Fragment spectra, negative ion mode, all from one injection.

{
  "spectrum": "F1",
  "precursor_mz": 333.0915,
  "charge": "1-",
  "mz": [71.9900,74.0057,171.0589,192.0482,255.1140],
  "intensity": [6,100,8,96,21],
  "ann": ["","","C7H11N2OS-","C10H10NOS-","C15H15N2O2-"]
}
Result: [M-H]- of Penicillin G (C16H18N2O4S); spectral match. CC1(C)SC2C(NC(=O)Cc3ccccc3)C(=O)N2C1C(=O)O Isomers are not excluded. Compound class: Organic acids and derivatives / Carboxylic acids and derivatives. Elutes at 0.4 min. Energy setting: 30.

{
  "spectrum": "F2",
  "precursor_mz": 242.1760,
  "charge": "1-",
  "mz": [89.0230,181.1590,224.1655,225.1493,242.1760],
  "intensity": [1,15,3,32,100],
  "ann": ["","C12H21O-","C13H22NO2-","C13H21O3-","precursor"]
}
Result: C13H24NO3-; most likely C13H25NO3 as [M-H]-. No structure assigned. Class: Fatty Acyls. Confidence 1.00. Elutes at 0.5 min. Energy setting: 30.
Structure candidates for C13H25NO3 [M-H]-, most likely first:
- 0.17 13-amino-13-oxotridecanoic acid, NC(=O)CCCCCCCCCCCC(=O)O (in silico)
- 0.83 other

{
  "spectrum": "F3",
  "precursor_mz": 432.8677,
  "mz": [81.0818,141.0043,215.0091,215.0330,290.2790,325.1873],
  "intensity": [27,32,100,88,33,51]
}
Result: Unassigned. Elutes at 0.7 min. Energy setting: 30.

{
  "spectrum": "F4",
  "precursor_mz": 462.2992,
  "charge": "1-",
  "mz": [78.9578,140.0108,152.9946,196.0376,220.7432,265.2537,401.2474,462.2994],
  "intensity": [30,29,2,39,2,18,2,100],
  "ann": ["","C2H7NO4P-","","C5H11NO5P-","","C18H33O-","","precursor"]
}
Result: Ion formula C23H45NO6P-; adduct and structure open. Class: Glycerophospholipids. Confidence 1.00. Elutes at 1.7 min. Energy setting: 30.

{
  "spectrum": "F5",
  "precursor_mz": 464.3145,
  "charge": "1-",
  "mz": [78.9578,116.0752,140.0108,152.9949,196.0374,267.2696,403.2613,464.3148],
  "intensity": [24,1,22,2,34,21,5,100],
  "ann": ["","","C2H7NO4P-","C3H6O5P-","C5H11NO5P-","C18H35O-","C21H40O5P-","precursor"]
}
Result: Ion formula C23H47NO6P-; adduct and structure open. Class: Glycerophospholipids. Confidence 1.00. Elutes at 2.4 min. Energy setting: 30.

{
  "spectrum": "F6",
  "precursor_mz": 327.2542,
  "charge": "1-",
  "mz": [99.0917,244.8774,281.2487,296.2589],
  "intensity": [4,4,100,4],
  "ann": ["","","C18H33O2-",""]
}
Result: Ion formula C19H35O4-; adduct and structure open. Confidence 1.00. Elutes at 2.5 min. Energy setting: 30.

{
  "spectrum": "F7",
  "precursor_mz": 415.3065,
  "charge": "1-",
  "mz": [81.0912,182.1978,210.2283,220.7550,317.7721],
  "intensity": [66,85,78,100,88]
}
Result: Unknown. Elutes at 2.5 min. Energy setting: 30.

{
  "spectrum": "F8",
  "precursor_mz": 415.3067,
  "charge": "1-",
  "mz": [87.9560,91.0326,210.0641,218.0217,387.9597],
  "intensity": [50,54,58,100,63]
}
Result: No confident match or formula. Elutes at 2.6 min. Energy setting: 30.

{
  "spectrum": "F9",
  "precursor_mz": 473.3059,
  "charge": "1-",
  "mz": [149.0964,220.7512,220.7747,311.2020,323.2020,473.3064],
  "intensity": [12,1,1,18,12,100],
  "ann": ["C10H13O-","","","C21H27O2-","C22H27O2-","precursor"]
}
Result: Ion formula C32H41O3-; adduct and structure open. Class: Benzene and substituted derivatives. Confidence 0.98. Elutes at 2.9 min. Energy setting: 30.

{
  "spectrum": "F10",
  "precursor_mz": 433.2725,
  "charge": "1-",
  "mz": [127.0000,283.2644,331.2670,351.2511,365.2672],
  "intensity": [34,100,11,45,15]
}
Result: Unassigned. Elutes at 3.1 min. Energy setting: 30.

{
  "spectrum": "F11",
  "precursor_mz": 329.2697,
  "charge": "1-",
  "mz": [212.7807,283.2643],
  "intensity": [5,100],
  "ann": ["","C18H35O2-"]
}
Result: Ion formula C19H37O4-; adduct and structure open. Class: Fatty Acyls. Confidence 0.95. Elutes at 3.1 min. Energy setting: 30.

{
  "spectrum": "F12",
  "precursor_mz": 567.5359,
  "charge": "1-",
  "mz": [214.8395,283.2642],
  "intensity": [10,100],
  "ann": ["","C18H35O2-"]
}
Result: Ion formula C36H71O4-; adduct and structure open. Confidence 0.93. Elutes at 3.1 min. Energy setting: 30.

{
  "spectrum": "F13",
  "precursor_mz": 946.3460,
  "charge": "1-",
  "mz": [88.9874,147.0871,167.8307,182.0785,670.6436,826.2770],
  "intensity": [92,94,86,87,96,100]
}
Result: Not annotated. Elutes at 3.4 min. Energy setting: 30.

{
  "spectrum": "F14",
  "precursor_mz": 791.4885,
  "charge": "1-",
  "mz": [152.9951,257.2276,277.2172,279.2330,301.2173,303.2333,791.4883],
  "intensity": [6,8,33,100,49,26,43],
  "ann": ["C3H6O5P-","C19H29-","C18H29O2-","C18H31O2-","C20H29O2-","C20H31O2-","precursor"]
}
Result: Level 3: PG 38:7 | C44H73O10P | [M-H]-. Sum composition; the individual chains are not resolved. Elutes at 3.4 min. Energy setting: 30.

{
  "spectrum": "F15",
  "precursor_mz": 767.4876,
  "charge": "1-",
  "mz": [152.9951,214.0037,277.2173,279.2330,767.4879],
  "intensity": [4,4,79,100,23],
  "ann": ["","","C18H29O2-","C18H31O2-","precursor"]
}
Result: Fragments are those of a phosphatidylglycerol (or its isomer BMP). Mass fits PG 18:2_18:3, C42H73O10P, as [M-H]-. Double-bond positions are not determined. Elutes at 3.4 min. Energy setting: 30.

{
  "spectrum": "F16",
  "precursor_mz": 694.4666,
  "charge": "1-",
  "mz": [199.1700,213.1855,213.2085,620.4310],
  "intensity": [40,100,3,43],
  "ann": ["C12H23O2-","C13H25O2-","","C32H63NO8P-"]
}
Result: Fragments are those of a phosphatidylcholine. Mass fits PC 12:0_13:0, C33H66NO8P, as [M+CH3COO]-. Elutes at 3.5 min. Energy setting: 30.

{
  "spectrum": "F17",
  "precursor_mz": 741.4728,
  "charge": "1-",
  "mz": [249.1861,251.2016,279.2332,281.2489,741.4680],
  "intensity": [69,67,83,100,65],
  "ann": ["C16H25O2-","C16H27O2-","C18H31O2-","C18H33O2-","precursor"]
}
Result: C40H70O10P-; most likely C40H71O10P as [M-H]-. No structure assigned. Class: Glycerophospholipids. Confidence 0.99. Elutes at 3.5 min. Energy setting: 30.

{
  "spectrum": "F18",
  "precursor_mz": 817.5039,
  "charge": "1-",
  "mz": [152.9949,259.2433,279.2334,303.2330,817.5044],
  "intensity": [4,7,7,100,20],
  "ann": ["","C19H31-","C18H31O2-","C20H31O2-","precursor"]
}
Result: Fragments are those of a phosphatidylglycerol (or its isomer BMP). Mass fits PG 20:4_20:4, C46H75O10P, as [M-H]-. Elutes at 3.6 min. Energy setting: 30.

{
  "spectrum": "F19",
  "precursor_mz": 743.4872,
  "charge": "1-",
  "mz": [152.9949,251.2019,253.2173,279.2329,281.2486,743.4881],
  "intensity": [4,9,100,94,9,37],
  "ann": ["","C16H27O2-","C16H29O2-","C18H31O2-","C18H33O2-","precursor"]
}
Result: Fragments are those of a phosphatidylglycerol (or its isomer BMP). Mass fits PG 16:1_18:2, C40H73O10P, as [M-H]-. Elutes at 3.6 min. Energy setting: 30.

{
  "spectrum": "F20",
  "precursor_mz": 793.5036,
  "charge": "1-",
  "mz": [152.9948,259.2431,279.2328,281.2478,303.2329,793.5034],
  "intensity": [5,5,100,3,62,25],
  "ann": ["C3H6O5P-","C19H31-","C18H31O2-","","C20H31O2-","precursor"]
}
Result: Lipid: PG 18:2_20:4 (C44H75O10P, [M-H]-). Chain lengths come from the fragments; sn-positions and double-bond positions are open. Elutes at 3.6 min. Energy setting: 30.

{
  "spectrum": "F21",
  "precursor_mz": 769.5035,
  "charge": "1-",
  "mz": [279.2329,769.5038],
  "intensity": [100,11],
  "ann": ["C18H31O2-","precursor"]
}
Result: Lipid: PG 18:2_18:2 (C42H75O10P, [M-H]-). Double-bond positions are not determined. Elutes at 3.7 min. Energy setting: 30.

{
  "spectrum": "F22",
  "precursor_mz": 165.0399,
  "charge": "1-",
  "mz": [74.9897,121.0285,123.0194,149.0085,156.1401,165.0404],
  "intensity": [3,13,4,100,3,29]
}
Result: No confident match or formula. Elutes at 3.7 min. Energy setting: 30.

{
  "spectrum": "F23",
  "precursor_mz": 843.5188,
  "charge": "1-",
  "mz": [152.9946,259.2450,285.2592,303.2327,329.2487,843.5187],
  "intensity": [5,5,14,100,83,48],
  "ann": ["","","C21H33-","C20H31O2-","C22H33O2-","precursor"]
}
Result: Fragments are those of a phosphatidylglycerol (or its isomer BMP). Mass fits PG 20:4_22:5, C48H77O10P, as [M-H]-. Double-bond positions are not determined. Elutes at 3.7 min. Energy setting: 30.

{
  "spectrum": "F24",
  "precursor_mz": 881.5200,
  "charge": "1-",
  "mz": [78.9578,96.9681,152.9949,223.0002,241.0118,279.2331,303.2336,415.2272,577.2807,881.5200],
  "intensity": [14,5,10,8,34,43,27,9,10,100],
  "ann": ["","","C3H6O5P-","","C6H10O8P-","C18H31O2-","C20H31O2-","C28H31O3-","","precursor"]
}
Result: Fragments are those of a phosphatidylinositol. Mass fits PI 18:2_20:4, C47H79O13P, as [M-H]-. Elutes at 3.7 min. Energy setting: 30.

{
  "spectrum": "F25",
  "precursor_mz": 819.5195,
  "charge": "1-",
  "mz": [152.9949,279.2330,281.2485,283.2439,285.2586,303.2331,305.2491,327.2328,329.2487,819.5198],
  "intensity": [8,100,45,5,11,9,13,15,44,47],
  "ann": ["C3H6O5P-","C18H31O2-","C18H33O2-","C21H31-","C21H33-","C20H31O2-","C20H33O2-","C22H31O2-","C22H33O2-","precursor"]
}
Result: PG 40:7, C46H77O10P, [M-H]-; phosphatidylglycerol (or its isomer BMP) by its class-specific fragments. Sum composition; the individual chains are not resolved. Elutes at 3.8 min. Energy setting: 30.

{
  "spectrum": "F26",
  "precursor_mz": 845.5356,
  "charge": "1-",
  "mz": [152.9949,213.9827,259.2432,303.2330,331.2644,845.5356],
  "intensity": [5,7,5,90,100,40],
  "ann": ["C3H6O5P-","","C19H31-","C20H31O2-","C22H35O2-","precursor"]
}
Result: Fragments are those of a phosphatidylglycerol (or its isomer BMP). Mass fits PG 20:4_22:4, C48H79O10P, as [M-H]-. Elutes at 3.8 min. Energy setting: 30.

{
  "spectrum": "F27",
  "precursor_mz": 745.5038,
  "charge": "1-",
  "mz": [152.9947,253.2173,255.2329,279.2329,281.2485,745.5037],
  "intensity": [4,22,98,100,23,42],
  "ann": ["","C16H29O2-","C16H31O2-","C18H31O2-","C18H33O2-","precursor"]
}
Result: Lipid: PG 16:0_18:2 (C40H75O10P, [M-H]-). Elutes at 3.9 min. Energy setting: 30.

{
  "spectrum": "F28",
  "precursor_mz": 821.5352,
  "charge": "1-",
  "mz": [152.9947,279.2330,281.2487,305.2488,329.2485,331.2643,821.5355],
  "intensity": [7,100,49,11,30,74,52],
  "ann": ["","C18H31O2-","C18H33O2-","C20H33O2-","C22H33O2-","C22H35O2-","precursor"]
}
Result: Lipid: PG 40:6 (C46H79O10P, [M-H]-). Elutes at 3.9 min. Energy setting: 30.

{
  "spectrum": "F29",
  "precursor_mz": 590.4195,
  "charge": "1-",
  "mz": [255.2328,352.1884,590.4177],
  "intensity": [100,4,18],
  "ann": ["C16H31O2-","","precursor"]
}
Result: Ion formula C31H61NO7P-; adduct and structure open. Class: Glycerophospholipids. Confidence 0.95. Elutes at 4.0 min. Energy setting: 30.

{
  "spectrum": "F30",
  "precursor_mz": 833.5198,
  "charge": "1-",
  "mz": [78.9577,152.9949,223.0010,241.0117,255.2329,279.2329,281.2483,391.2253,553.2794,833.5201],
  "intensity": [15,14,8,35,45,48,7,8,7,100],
  "ann": ["","C3H6O5P-","C6H8O7P-","C6H10O8P-","C16H31O2-","C18H31O2-","C18H33O2-","C19H36O6P-","C25H46O11P-","precursor"]
}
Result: Lipid: PI 16:0_18:2 (C43H79O13P, [M-H]-). Elutes at 4.1 min. Energy setting: 30.

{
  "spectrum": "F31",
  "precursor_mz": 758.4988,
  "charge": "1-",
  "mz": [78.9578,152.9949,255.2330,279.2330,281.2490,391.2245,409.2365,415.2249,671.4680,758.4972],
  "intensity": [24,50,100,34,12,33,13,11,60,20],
  "ann": ["","C3H6O5P-","C16H31O2-","C18H31O2-","C18H33O2-","C19H36O6P-","C19H38O7P-","C21H36O6P-","","precursor"]
}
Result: Head-group and chain ions give phosphatidylserine: PS 16:0_18:2, C40H74NO10P, [M-H]-. Double-bond positions are not determined. Elutes at 4.1 min. Energy setting: 30.

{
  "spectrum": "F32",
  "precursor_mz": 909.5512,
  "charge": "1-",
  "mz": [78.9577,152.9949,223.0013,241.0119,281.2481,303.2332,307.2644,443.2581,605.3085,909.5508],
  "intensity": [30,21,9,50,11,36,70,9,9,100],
  "ann": ["","C3H6O5P-","C6H8O7P-","C6H10O8P-","C18H33O2-","C20H31O2-","C20H35O2-","C30H35O3-","C29H50O11P-","precursor"]
}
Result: Fragments are those of a phosphatidylinositol. Mass fits PI 20:2_20:4, C49H83O13P, as [M-H]-. Double-bond positions are not determined. Elutes at 4.1 min. Energy setting: 30.

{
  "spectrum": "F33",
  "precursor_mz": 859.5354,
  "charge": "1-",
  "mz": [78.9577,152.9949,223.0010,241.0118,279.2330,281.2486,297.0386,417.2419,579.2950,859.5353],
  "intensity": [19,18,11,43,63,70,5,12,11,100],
  "ann": ["","C3H6O5P-","C6H8O7P-","C6H10O8P-","C18H31O2-","C18H33O2-","C9H14O9P-","C21H38O6P-","C27H48O11P-","precursor"]
}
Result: phosphatidylinositol; PI 18:1_18:2; C45H81O13P; [M-H]-. Elutes at 4.1 min. Energy setting: 30.

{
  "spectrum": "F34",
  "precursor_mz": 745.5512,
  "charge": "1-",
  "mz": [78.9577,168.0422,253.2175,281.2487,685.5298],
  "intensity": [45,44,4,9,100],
  "ann": ["","C4H11NO4P-","C16H29O2-","C18H33O2-","C38H74N2O6P-"]
}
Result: Fragments are those of a sphingomyelin. Mass fits SM 34:2;O2, C39H77N2O6P, as [M+HCOO]-. Elutes at 4.1 min. Energy setting: 30.

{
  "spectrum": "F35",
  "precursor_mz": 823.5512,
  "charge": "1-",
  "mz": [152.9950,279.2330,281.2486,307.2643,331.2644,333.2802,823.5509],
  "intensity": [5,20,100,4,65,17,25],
  "ann": ["C3H6O5P-","C18H31O2-","C18H33O2-","","C22H35O2-","C22H37O2-","precursor"]
}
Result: phosphatidylglycerol (or its isomer BMP); PG 18:1_22:4; C46H81O10P; [M-H]-. Elutes at 4.2 min. Energy setting: 30.

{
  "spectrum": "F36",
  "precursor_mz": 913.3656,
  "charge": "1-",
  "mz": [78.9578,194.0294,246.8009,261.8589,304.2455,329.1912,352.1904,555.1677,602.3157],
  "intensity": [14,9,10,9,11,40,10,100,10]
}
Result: Unassigned. Elutes at 4.2 min. Energy setting: 30.

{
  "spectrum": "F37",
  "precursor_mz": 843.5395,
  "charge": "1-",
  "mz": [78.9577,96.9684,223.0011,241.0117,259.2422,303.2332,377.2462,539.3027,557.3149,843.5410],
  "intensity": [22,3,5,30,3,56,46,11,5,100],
  "ann": ["","","C6H8O7P-","C6H10O8P-","C19H31-","C20H31O2-","C19H38O5P-","","","precursor"]
}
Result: Ion formula C45H80O12P-; adduct and structure open. Class: Glycerophospholipids. Confidence 1.00. Elutes at 4.2 min. Energy setting: 30.

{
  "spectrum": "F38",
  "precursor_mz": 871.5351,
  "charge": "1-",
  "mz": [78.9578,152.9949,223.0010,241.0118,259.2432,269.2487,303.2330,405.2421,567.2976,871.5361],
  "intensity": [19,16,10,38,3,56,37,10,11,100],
  "ann": ["","C3H6O5P-","C6H8O7P-","C6H10O8P-","C19H31-","C17H33O2-","C20H31O2-","C20H38O6P-","","precursor"]
}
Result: Fragments are those of a phosphatidylinositol. Mass fits PI 17:0_20:4, C46H81O13P, as [M-H]-. Elutes at 4.2 min. Energy setting: 30.

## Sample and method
Organism or sample type: Homo sapiens
MS platform: Thermo Q Exactive HF hybrid Orbitrap
Preparation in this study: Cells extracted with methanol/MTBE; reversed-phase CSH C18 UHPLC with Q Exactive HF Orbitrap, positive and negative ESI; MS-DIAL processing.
This injection: treatment: fatty acid supplementation; method: reversed phase C18, negative mode; time: 12 days; mass range: lowmz; material: iPSC-derived cardiomyocytes; genotype: wild type
Dataset: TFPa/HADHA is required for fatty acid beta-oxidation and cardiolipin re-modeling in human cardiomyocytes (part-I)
